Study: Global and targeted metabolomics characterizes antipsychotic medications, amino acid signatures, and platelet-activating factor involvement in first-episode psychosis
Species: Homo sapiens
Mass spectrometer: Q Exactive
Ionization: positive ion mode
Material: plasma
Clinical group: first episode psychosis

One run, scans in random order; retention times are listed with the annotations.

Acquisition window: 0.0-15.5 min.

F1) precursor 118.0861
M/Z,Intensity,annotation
58.0654,1000,C3H8N+ (C2H4O2 lost)
118.0861,658,precursor
59.9305,632,
57.9351,233,
94.9434,224,
55.9347,208,
51.0233,199,C4H3+ (CH9NO2 lost)
59.0732,177,
95.0491,161,
72.0808,148,C4H10N+ (CH2O2 lost)
112.9540,144,
50.0155,117,C4H2+•
53.0389,105,C4H5+ (CH7NO2 lost)
90.9475,87,
Result: Composition C5H12NO2+; not identified further. Retention time: 0.61 min.

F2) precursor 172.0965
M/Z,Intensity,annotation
172.0965,1000,precursor
68.0495,451,C4H6N+ (C4H8O3 lost)
55.0546,273,C4H7+ (C4H7NO3 lost)
72.0445,264,C3H6NO+ (C5H8O2 lost)
55.9347,249,
89.0711,127,
90.9032,117,
149.9404,114,
69.0335,113,C4H5O+ (C4H9NO2 lost)
51.9404,105,
56.9650,104,
53.0025,64,C3HO+ (C5H13NO2 lost)
57.0701,64,C4H9+ (C4H5NO3 lost)
90.8651,61,
Result: Composition C8H14NO3+; not identified further. Retention time: 2.21 min.

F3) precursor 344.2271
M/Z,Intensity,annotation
89.0597,1000,C4H9O2+ (piece *CCOCCO)
327.2024,992,C14H31O8+ (NH3 lost)
133.0858,410,C6H13O3+ (piece *CCOCCOCCO)
99.9388,77,
334.0911,75,
218.8425,73,
122.9470,68,
241.2168,66,
50.9193,57,
Result: heptaethylene glycol, OCCOCCOCCOCCOCCOCCOCCO; C14H30O8, [M+NH4]+. No standard was run. Retention time: 4.91 min.
Chance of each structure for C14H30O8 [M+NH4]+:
  heptaethylene glycol, OCCOCCOCCOCCOCCOCCOCCO 0.92
  something else 0.08

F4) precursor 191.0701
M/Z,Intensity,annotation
131.0491,1000,C9H7O+ (C2H4O2 lost)
51.0233,662,C4H3+ (C7H8O3 lost)
103.0541,424,C8H7+ (C3H4O3 lost)
50.0155,392,C4H2+•
145.0647,189,C10H9O+ (CH2O2 lost)
191.0698,165,precursor
107.0490,150,C7H7O+ (C4H4O2 lost)
117.0697,148,C9H9+ (C2H2O3 lost)
79.0544,145,C6H7+ (C5H4O3 lost)
132.0525,118,
95.0491,83,C6H7O+ (C5H4O2 lost)
101.1074,77,
Result: Composition C11H11O3+; not identified further. Retention time: 6.51 min.

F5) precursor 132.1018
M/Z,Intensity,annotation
114.0913,1000,C6H12NO+ (H2O lost)
69.0700,899,C5H9+ (CH5NO2 lost)
79.0542,379,C6H7+ (2 H2O + NH3 lost)
55.0545,310,C4H7+ (C2H7NO2 lost)
53.0025,281,
132.1018,270,precursor
96.0807,181,C6H10N+ (2 H2O lost)
72.9372,170,
85.0477,150,
55.9347,138,
73.0649,136,C4H9O+ (C2H5NO lost)
97.0649,131,C6H9O+ (H2O + NH3 lost)
97.0076,115,
90.9478,108,
Result: Level 3: C6H13NO2 | [M+H]+ | Aminocaproic acid or isomer | NCCCCCC(=O)O. Retention time: 1.71 min.

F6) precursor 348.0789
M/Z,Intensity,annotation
280.0919,1000,
104.1069,540,
221.0185,424,C10H6FN2OS+ (C6H9NO2 lost)
96.9217,265,
86.0964,164,
56.0498,108,C3H6N+
281.0945,96,
71.0730,63,
198.9744,55,
222.8668,42,
Result: Formula only (level 4): C16H14FN3O3S, [M+H]+. Retention time: 1.18 min.

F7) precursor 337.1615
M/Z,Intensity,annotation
337.1617,1000,precursor
223.0940,195,C10H16NaO4+ (C6H10O2 lost)
125.0210,146,C4H6NaO3+
123.0416,36,C5H8NaO2+
204.1521,25,
201.8017,24,
Result: Composition C16H26NaO6+; not identified further. Retention time: 7.50 min.

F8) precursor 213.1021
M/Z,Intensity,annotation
95.0491,1000,C6H7O+ (C7H6N2 lost)
51.0233,985,C4H3+ (C9H10N2O lost)
50.0155,782,C4H2+•
141.0003,692,
53.0389,616,C4H5+ (C9H8N2O lost)
158.0269,548,
105.0447,196,C6H5N2+ (C7H8O lost)
57.0701,169,
77.0386,117,C6H5+ (C7H8N2O lost)
Result: Tentative composition C13H13N2O+. Retention time: 6.00 min.
Chance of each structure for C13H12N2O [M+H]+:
  1,3-Diphenylurea, O=C(Nc1ccccc1)Nc1ccccc1 0.23
  something else 0.77

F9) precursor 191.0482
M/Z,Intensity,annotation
88.0215,1000,C3H6NS+ (C3H5NO3 lost)
58.9953,282,C2H3S+ (C4H8N2O3 lost)
56.0498,237,C3H6N+ (C3H5NO3S lost)
58.0654,146,C3H8N+ (C3H3NO3S lost)
57.0531,132,
102.0549,132,C4H8NO2+ (C2H3NOS lost)
57.9874,111,
103.0584,106,C5H11S+ (CN2O3 lost)
76.0395,99,C2H6NO2+ (C4H5NOS lost)
76.0217,91,C2H6NS+ (C4H5NO3 lost)
Result: Ion C6H11N2O3S+, likely [M+H]+ of C6H10N2O3S; structure open. Retention time: 1.54 min.
Chance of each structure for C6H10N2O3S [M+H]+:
  2-[[(4R)-1,3-thiazolidine-4-carbonyl]amino]acetic acid, O=C(O)CNC(=O)C1CSCN1 (in silico) 0.22
  something else 0.78

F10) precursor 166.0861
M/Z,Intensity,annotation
166.0861,1000,precursor
121.0887,709,C8H11N+•
120.0807,310,C8H10N+ (CH2O2 lost)
56.9651,280,
51.0233,255,C4H3+ (C5H9NO2 lost)
50.0155,142,C4H2+•
122.0914,61,
53.0025,53,C3HO+ (C6H11NO lost)
79.0542,53,C6H7+ (C3H5NO2 lost)
106.0650,42,C7H8N+ (C2H4O2 lost)
107.0729,38,
148.0757,33,C9H10NO+ (H2O lost)
56.0497,33,C3H6N+ (C6H6O2 lost)
53.0390,30,C4H5+ (C5H7NO2 lost)
Result: Ion C9H12NO2+, likely [M+H]+ of C9H11NO2; structure open. Likely class: Pyridines and derivatives. Retention time: 1.76 min.

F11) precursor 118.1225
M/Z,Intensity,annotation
86.0963,1000,C5H12N+ (CH4O lost)
118.1225,349,precursor
58.0654,295,C3H8N+ (C3H8O lost)
101.1200,115,
72.0808,104,C4H10N+ (C2H6O lost)
87.0997,56,
100.1120,48,C6H14N+ (H2O lost)
74.0598,47,C3H8NO+ (C3H8 lost)
Result: Composition C6H16NO+; not identified further. Retention time: 1.89 min.
Chance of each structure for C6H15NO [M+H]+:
  N,N-diethylethanamine oxide, CC[N+]([O-])(CC)CC 0.11
  something else 0.89

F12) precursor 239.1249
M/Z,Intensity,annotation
239.1250,1000,precursor
181.0830,525,C8H14NaO3+ (C3H6O lost)
56.9650,240,
221.1150,123,C11H18NaO3+ (H2O lost)
55.9347,81,
Result: Ion C11H20NaO4+, likely [M+Na]+ of C11H20O4; structure open. Retention time: 5.66 min.

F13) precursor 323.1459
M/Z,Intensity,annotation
323.1462,1000,precursor
125.0208,205,C4H6NaO3+ (C11H18O3 lost)
56.9650,88,
221.1150,60,C11H18NaO3+ (C4H6O3 lost)
91.9224,26,
286.8240,20,
293.0831,18,
148.9831,16,
55.0187,14,C3H3O+
Result: Ion C15H24NaO6+, likely [M+Na]+ of C15H24O6; structure open. Retention time: 5.15 min.

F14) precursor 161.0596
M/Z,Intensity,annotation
50.0155,1000,C4H2+•
95.0491,980,C6H7O+ (C4H2O lost)
105.0335,813,C7H5O+ (C3H4O lost)
51.0233,746,C4H3+ (C6H6O2 lost)
53.0389,623,C4H5+ (C6H4O2 lost)
133.0648,373,C9H9O+ (CO lost)
161.0598,347,precursor
56.9651,265,
55.9347,167,
53.0025,151,C3HO+ (C7H8O lost)
105.0449,146,
115.0542,141,C9H7+ (CH2O2 lost)
77.0385,117,C6H5+ (C4H4O2 lost)
115.9699,111,
Result: Composition C10H9O2+; not identified further. Retention time: 7.23 min.

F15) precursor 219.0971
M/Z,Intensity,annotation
84.0444,1000,C4H6NO+ (C4H9NO4 lost)
90.0549,710,C3H8NO2+ (C5H7NO3 lost)
95.0491,261,
56.0498,219,C3H6N+ (C5H9NO5 lost)
130.0499,198,C5H8NO3+ (C3H7NO2 lost)
51.0234,180,
50.0155,153,
219.0974,138,precursor
156.0649,130,C7H10NO3+ (CH5NO2 lost)
53.0389,109,
202.0711,108,C8H12NO5+ (NH3 lost)
144.1014,45,
85.0477,42,
141.0000,41,
Result: Level 3: C8H14N2O5 | [M+H]+ | Gamma-Glutamylalanine or isomer | CC(NC(=O)CCC(N)C(=O)O)C(=O)O. Retention time: 1.35 min.

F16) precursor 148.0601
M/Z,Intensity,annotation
84.0443,1000,C4H6NO+ (CH2O2 + H2O lost)
56.0497,406,C3H6N+ (C2H4O4 lost)
130.0499,315,C5H8NO3+ (H2O lost)
102.0547,124,C4H8NO2+ (CH2O2 lost)
85.0478,68,
Result: glutamic acid, NC(CCC(=O)O)C(=O)O; C5H9NO4, [M+H]+. No standard was run. Likely class: Carboxylic acids and derivatives. Retention time: 1.28 min.
Chance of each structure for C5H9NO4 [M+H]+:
  glutamic acid, NC(CCC(=O)O)C(=O)O 0.92
  something else 0.08

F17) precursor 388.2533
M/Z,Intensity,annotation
89.0597,1000,C4H9O2+ (piece *CCOCCO)
371.2273,729,C16H35O9+ (NH3 lost)
133.0859,345,C6H13O3+ (piece *CCOCCOCCO)
388.2546,192,precursor
372.2301,114,
177.1119,101,C8H17O4+ (piece *CCOCCOCCOCCO)
Result: Octaethylene glycol, OCCOCCOCCOCCOCCOCCOCCOCCO; C16H34O9, [M+NH4]+. No standard was run. Likely class: Organooxygen compounds. Retention time: 5.17 min.
Chance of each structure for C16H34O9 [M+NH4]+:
  Octaethylene glycol, OCCOCCOCCOCCOCCOCCOCCOCCO 0.91
  something else 0.09

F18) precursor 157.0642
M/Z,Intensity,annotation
95.0491,1000,
53.0389,663,C4H5+ (C7H4O lost)
50.0155,572,C4H2+•
51.0233,510,C4H3+ (C7H6O lost)
87.0915,229,
141.0004,225,
97.0076,207,
105.0447,187,
77.0385,167,C6H5+ (C5H4O lost)
125.0027,144,
65.0025,47,C4HO+ (C7H8 lost)
53.0026,46,C3HO+ (C8H8 lost)
Result: The ion is best explained as C11H9O+. Retention time: 6.72 min.

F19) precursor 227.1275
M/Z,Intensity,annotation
123.0803,1000,C8H11O+ (C4H8O3 lost)
56.9651,686,
90.9766,561,
169.0855,556,C9H13O3+ (C3H6O lost)
51.0233,555,C4H3+ (C8H16O4 lost)
95.0490,438,C6H7O+ (C6H12O3 lost)
121.1011,308,C9H13+ (C3H6O4 lost)
53.0390,259,C4H5+ (C8H14O4 lost)
227.1267,230,precursor
149.0957,215,C10H13O+ (C2H6O3 lost)
50.0155,211,C4H2+•
141.0004,201,
172.0428,198,
218.0513,193,
Result: Ion C12H19O4+, likely [M+H]+ of C12H18O4; structure open. Retention time: 5.91 min.

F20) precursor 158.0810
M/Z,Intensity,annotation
95.0491,1000,C6H7O+ (CH5NO2 lost)
53.0389,663,C4H5+ (C3H7NO3 lost)
50.0155,646,C4H2+•
51.0233,478,C4H3+ (C3H9NO3 lost)
141.0004,285,
97.0076,219,
105.0446,203,
55.9347,191,
77.0385,160,C6H5+ (CH7NO3 lost)
125.0026,145,
99.0440,67,C5H7O2+ (C2H5NO lost)
106.9918,66,
72.9372,57,
53.0026,51,C3HO+ (C4H11NO2 lost)
Result: Composition C7H12NO3+; not identified further. Retention time: 2.77 min.

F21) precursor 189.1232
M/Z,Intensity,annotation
56.0498,1000,C3H6N+ (C5H11NO3 lost)
102.0549,608,C4H8NO2+ (C4H9NO lost)
84.0807,419,C5H10N+ (C3H7NO3 lost)
126.0913,227,C7H12NO+ (CH5NO2 lost)
58.0654,174,C3H8N+ (C5H9NO3 lost)
56.9651,125,
74.0600,63,C3H8NO+ (C5H9NO2 lost)
57.0532,50,
70.0653,42,C4H8N+ (C4H9NO3 lost)
Result: Ion C8H17N2O3+, likely [M+H]+ of C8H16N2O3; structure open. Retention time: 1.63 min.

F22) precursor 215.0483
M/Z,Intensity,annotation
95.0491,1000,C6H7O+ (C2H4N2O2S lost)
51.0233,946,C4H3+ (C4H8N2O3S lost)
53.0390,792,C4H5+ (C4H6N2O3S lost)
50.0155,734,C4H2+•
141.0005,503,C6H5O2S+ (C2H6N2O lost)
158.0268,499,C6H8NO2S+ (C2H3NO lost)
105.0446,221,C6H5N2+ (C2H6O3S lost)
57.0702,170,C4H9+ (C4H2N2O3S lost)
96.0525,123,
77.0386,113,C6H5+ (C2H6N2O3S lost)
142.0038,55,
52.0266,53,
53.0025,46,C3HO+ (C5H10N2O2S lost)
Result: Ion C8H11N2O3S+, likely [M+H]+ of C8H10N2O3S; structure open. Retention time: 2.55 min.
Chance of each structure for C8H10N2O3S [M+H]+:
  1-(benzenesulfonyl)-3-methylurea, CNC(=O)NS(=O)(=O)c1ccccc1 0.48
  something else 0.52

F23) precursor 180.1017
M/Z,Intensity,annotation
180.1016,1000,precursor
135.1042,438,C9H13N+•
51.0234,321,C4H3+ (C6H11NO2 lost)
120.0808,201,C8H10N+ (C2H4O2 lost)
174.9847,145,
50.0155,139,C4H2+•
121.0886,127,C8H11N+•
134.0961,110,C9H12N+ (CH2O2 lost)
56.9650,58,
53.9394,55,
51.9402,39,
136.1072,38,
122.0970,38,C8H12N+ (C2H2O2 lost)
79.0541,38,C6H7+ (C4H7NO2 lost)
Result: Composition C10H14NO2+; not identified further. Retention time: 1.99 min.
Chance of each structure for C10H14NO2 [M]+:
  2-(2,4,6-trimethylpyridin-1-ium-1-yl)acetic acid, Cc1cc(C)[n+](CC(=O)O)c(C)c1 0.39
  something else 0.61

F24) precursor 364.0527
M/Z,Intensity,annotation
296.0656,1000,C8H20KNO6P+ (CHNaO2 lost)
104.1069,750,C5H14NO+
90.9765,664,
112.8956,592,
280.0917,414,C8H20NNaO6P+ (CHKO2 lost)
226.9506,319,C6H5KO5P+ (C3H16NNaO3 lost)
86.0964,221,C5H12N+
221.0184,216,
158.9639,192,
56.0497,134,C3H6N+
96.9215,58,
71.0731,52,
248.8698,42,
Result: Composition C9H21KNNaO8P+; not identified further. This ion alone may not settle the call. Retention time: 1.19 min.

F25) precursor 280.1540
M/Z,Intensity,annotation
121.0884,1000,C8H11N+•
280.1538,807,precursor
164.1063,723,C10H14NO+ (C5H8O3 lost)
53.0389,143,C4H5+
79.0542,140,C6H7+
51.0233,139,C4H3+
56.9652,135,
178.1228,131,C11H16NO+ (C4H6O3 lost)
95.0487,81,C6H7O+ (C9H15NO3 lost)
141.1504,77,
122.0963,70,C8H12N+ (C7H10O4 lost)
180.1325,70,
65.0138,66,
90.9886,63,
Result: Composition C15H22NO4+; not identified further. Retention time: 5.18 min.

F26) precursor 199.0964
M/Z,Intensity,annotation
55.0545,1000,C4H7+ (C6H8O4 lost)
57.0702,393,C4H9+ (C6H6O4 lost)
69.0700,378,C5H9+ (C5H6O4 lost)
97.0075,301,
55.9347,275,
56.9651,272,
74.0963,148,
53.0026,128,C3HO+ (C7H14O3 lost)
79.0541,121,C6H7+ (C4H8O4 lost)
53.0389,118,C4H5+ (C6H10O4 lost)
91.9239,114,
50.0155,110,C4H2+•
83.0858,87,C6H11+ (C4H4O4 lost)
95.0493,87,C6H7O+ (C4H8O3 lost)
Result: Composition C10H15O4+; not identified further. Retention time: 5.42 min.

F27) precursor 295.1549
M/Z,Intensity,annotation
295.1553,1000,precursor
252.1126,327,C15H14N3O+ (C2H5N lost)
209.0707,308,C13H9N2O+ (C4H10N2 lost)
70.0652,125,C4H8N+
51.0234,109,C4H3+
55.9347,90,
95.0493,75,C6H7O+
53.0390,68,C4H5+
181.0764,49,C12H9N2+ (C5H10N2O lost)
75.0230,48,
70.0926,46,
Result: Ion C17H19N4O+, likely [M+H]+ of C17H18N4O; structure open. Likely class: Benzodiazepines. Retention time: 2.44 min.
Chance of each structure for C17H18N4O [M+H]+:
  6-piperazin-1-yl-11H-benzo[b][1,4]benzodiazepin-3-ol, Oc1ccc2c(c1)N=C(N1CCNCC1)c1ccccc1N2 0.15
  O=C1CC=CC2=C1C(N1CCNCC1)=Nc1ccccc1N2 0.07
  6-piperazin-1-yl-11H-benzo[b][1,4]benzodiazepin-2-ol, Oc1ccc2c(c1)Nc1ccccc1C(N1CCNCC1)=N2 (in silico) 0.03
  something else 0.75

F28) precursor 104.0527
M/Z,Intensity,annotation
61.0109,1000,C2H5S+ (C2H5N lost)
56.0498,393,C3H6N+ (CH4S lost)
72.0808,157,C4H10N+ (S lost)
56.9651,131,
58.0653,47,C3H8N+ (CH2S lost)
Result: Ion C4H10NS+, likely [M+H]+ of C4H9NS; structure open. Retention time: 1.69 min.
Chance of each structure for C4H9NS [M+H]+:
  CSCCC=N (in silico) 0.15
  1-(methylsulfanylmethyl)aziridine, CSCN1CC1 0.08
  N-(methylsulfanylmethyl)ethenamine, C=CNCSC 0.07
  something else 0.70

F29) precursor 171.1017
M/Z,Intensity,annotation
55.0546,1000,C4H7+ (C5H8O3 lost)
97.1010,228,C7H13+ (C2H2O3 lost)
72.0444,195,
83.0854,158,C6H11+ (C3H4O3 lost)
89.0709,138,
69.0700,104,C5H9+ (C4H6O3 lost)
55.0182,51,C3H3O+ (C6H12O2 lost)
55.9348,49,
67.0543,48,C5H7+ (C4H8O3 lost)
56.9651,47,
125.0959,45,C8H13O+ (CH2O2 lost)
107.0856,44,C8H11+ (CH2O2 + H2O lost)
Result: Tentative composition C9H15O3+. Retention time: 6.92 min.
